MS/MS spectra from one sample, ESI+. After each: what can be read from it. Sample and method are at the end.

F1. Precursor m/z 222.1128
[72.0812, 2] [91.0544, 43](C7H7+ (loss of C5H9NO3)) [107.0493, 7](C7H7O+ (loss of C5H9NO2)) [118.0414, 13](C8H6O+•) [119.0494, 73](C8H7O+ (loss of C4H9NO2)) [135.0442, 39](C8H7O2+ (loss of C4H9NO)) [163.0392, 17](C9H7O3+ (loss of C3H9N)) [178.1229, 55](C11H16NO+ (loss of CO2)) [222.1129, 100](precursor)
Annotation: Ion formula C12H16NO3+; adduct and structure open. Estimated probability 1.00. It comes off at 3.3 min.

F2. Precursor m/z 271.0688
[84.0446, 7](C4H6NO+ (loss of C3H10NO6P)) [110.0602, 31](C6H8NO+ (loss of CH8NO6P)) [127.0868, 85](C6H11N2O+ (loss of CH5O6P)) [128.0708, 7](C6H10NO2+ (loss of CH6NO5P)) [142.0266, 42](C2H9NO4P+ (loss of C5H7NO3)) [156.0658, 30] [173.0924, 100](C7H13N2O3+ (loss of H3PO4)) [208.0371, 11](C6H11NO5P+ (loss of CH5NO2)) [254.0426, 9](C7H13NO7P+ (loss of NH3)) [271.0691, 28](precursor)
Annotation: Ion formula C7H16N2O7P+; adduct and structure open. Likely class: Carboxylic acids and derivatives. Estimated probability 1.00. It comes off at 3.3 min.

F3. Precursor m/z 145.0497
[71.0495, 27](C4H7O+ (loss of C2H2O3)) [81.0338, 10](C5H5O+ (loss of CH2O2 + H2O)) [83.0130, 4] [85.0286, 9](C4H5O2+ (loss of C2H4O2)) [99.0442, 100](C5H7O2+ (loss of CH2O2)) [101.0236, 2] [127.0391, 22](C6H7O3+ (loss of H2O)) [145.0497, 15](precursor)
Annotation: Ion formula C6H9O4+; adduct and structure open. Estimated probability 1.00. It comes off at 3.3 min.

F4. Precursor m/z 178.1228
[91.0544, 42](C7H7+ (loss of C4H9NO)) [95.0492, 2] [119.0493, 81](C8H7O+ (loss of C3H9N)) [122.0602, 4](C7H8NO+ (loss of C4H8)) [132.0807, 2] [136.0755, 2] [150.0551, 11] [150.0913, 3] [172.9431, 2] [178.1229, 100](precursor)
Annotation: Ion formula C11H16NO+; adduct and structure open. Estimated probability 1.00. It comes off at 3.3 min.

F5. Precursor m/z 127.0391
[71.0495, 19](C4H7O+ (loss of C2O2)) [81.0337, 26](C5H5O+ (loss of CH2O2)) [83.0130, 4](C4H3O2+ (loss of C2H4O)) [83.0493, 3](C5H7O+ (loss of CO2)) [84.9922, 2](C3HO3+ (loss of C3H6)) [85.0286, 5](C4H5O2+ (loss of C2H2O)) [97.0285, 3](C5H5O2+ (loss of CH2O)) [99.0442, 40](C5H7O2+ (loss of CO)) [109.0286, 31](C6H5O2+ (loss of H2O)) [127.0391, 100](precursor)
Annotation: Ion formula C6H7O3+; adduct and structure open. Estimated probability 1.00. It comes off at 3.3 min.

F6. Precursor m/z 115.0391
[87.0079, 15](C3H3O3+ (loss of C2H4)) [87.0442, 100](C4H7O2+ (loss of CO)) [97.0286, 3] [115.0391, 58](precursor)
Annotation: Ion formula C5H7O3+; adduct and structure open. Estimated probability 1.00. It comes off at 3.4 min.

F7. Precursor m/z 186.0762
[84.0446, 20](C4H6NO+ (loss of C4H6O3)) [85.0286, 69](C4H5O2+ (loss of C4H7NO2)) [86.0966, 19](C5H12N+ (loss of C3O4)) [88.0395, 13](C3H6NO2+ (loss of C5H6O2)) [114.0551, 100](C5H8NO2+ (loss of C3H4O2)) [126.0551, 29](C6H8NO2+ (loss of C2H4O2)) [138.0551, 24](C7H8NO2+ (loss of CH4O2)) [171.0681, 25] [184.0760, 14] [186.0761, 42](precursor)
Annotation: Ion formula C8H12NO4+; adduct and structure open. Estimated probability 0.99. It comes off at 3.4 min.

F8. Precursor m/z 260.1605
[83.0606, 72](C4H7N2+ (loss of C7H15NO4)) [84.0446, 77](C4H6NO+ (loss of C7H16N2O3)) [86.0966, 91](C5H12N+ (loss of C6H10N2O4)) [101.0711, 10](C4H9N2O+ (loss of C7H13NO3)) [132.1020, 48](C6H14NO2+ (loss of C5H8N2O2)) [143.1180, 10](C7H15N2O+ (loss of C4H7NO3)) [196.1446, 18](C10H18N3O+ (loss of CH2O2 + H2O)) [197.1286, 48](C10H17N2O2+ (loss of CH5NO2)) [242.1502, 100](C11H20N3O3+ (loss of H2O)) [243.1341, 45](C11H19N2O4+ (loss of NH3))
Annotation: C11H22N3O4+; most likely C11H21N3O4 as [M+H]+. No structure assigned. Estimated probability 0.98. It comes off at 3.4 min.
Possible structures for C11H21N3O4 [M+H]+ (probability): Gln-Ile, CCC(C)C(NC(=O)C(N)CCC(N)=O)C(=O)O (10%) | Gln-Leu, CC(C)CC(NC(=O)C(N)CCC(N)=O)C(=O)O (6%) | none of these (84%)

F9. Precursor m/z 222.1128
[91.0543, 44](C7H7+ (loss of C5H9NO3)) [107.0493, 7](C7H7O+ (loss of C5H9NO2)) [118.0414, 11](C8H6O+•) [119.0493, 74](C8H7O+ (loss of C4H9NO2)) [135.0442, 37](C8H7O2+ (loss of C4H9NO)) [136.0619, 2] [163.0392, 19](C9H7O3+ (loss of C3H9N)) [178.1229, 56](C11H16NO+ (loss of CO2)) [222.1129, 100](precursor)
Annotation: Ion formula C12H16NO3+; adduct and structure open. Estimated probability 1.00. It comes off at 3.4 min.

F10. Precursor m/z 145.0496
[71.0131, 2] [71.0495, 28](C4H7O+ (loss of C2H2O3)) [81.0337, 10](C5H5O+ (loss of CH2O2 + H2O)) [83.0130, 4] [85.0286, 10](C4H5O2+ (loss of C2H4O2)) [99.0442, 100](C5H7O2+ (loss of CH2O2)) [101.0235, 2] [127.0391, 22](C6H7O3+ (loss of H2O)) [145.0497, 16](precursor)
Annotation: Ion formula C6H9O4+; adduct and structure open. Estimated probability 1.00. It comes off at 3.5 min.

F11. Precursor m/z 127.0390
[71.0495, 17](C4H7O+ (loss of C2O2)) [81.0337, 25](C5H5O+ (loss of CH2O2)) [83.0129, 4](C4H3O2+ (loss of C2H4O)) [83.0493, 3](C5H7O+ (loss of CO2)) [84.9923, 2](C3HO3+ (loss of C3H6)) [85.0285, 5](C4H5O2+ (loss of C2H2O)) [97.0285, 3](C5H5O2+ (loss of CH2O)) [99.0441, 39](C5H7O2+ (loss of CO)) [109.0285, 30](C6H5O2+ (loss of H2O)) [127.0391, 100](precursor)
Annotation: Ion formula C6H7O3+; adduct and structure open. Estimated probability 1.00. It comes off at 3.5 min.

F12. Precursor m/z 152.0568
[109.0509, 1](C4H5N4+ (loss of HNCO)) [110.0350, 6](C4H4N3O+ (loss of CH2N2)) [128.0456, 4] [134.0461, 1](C5H4N5+ (loss of H2O)) [135.0302, 11](C5H3N4O+ (loss of NH3)) [152.0569, 100](precursor)
Annotation: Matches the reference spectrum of guanine. Formula C5H5N5O, ion [M+H]+, structure Nc1nc(O)c2[nH]cnc2n1. Compound class: Imidazopyrimidines. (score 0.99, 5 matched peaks). It comes off at 3.5 min.

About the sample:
Organism listed for the study: Solanum lycopersicum
Instrument: Q Exactive
Extract: methanol-water (1:1)
Method: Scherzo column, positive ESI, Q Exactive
Project: Tomato Endophyte Positive Mode
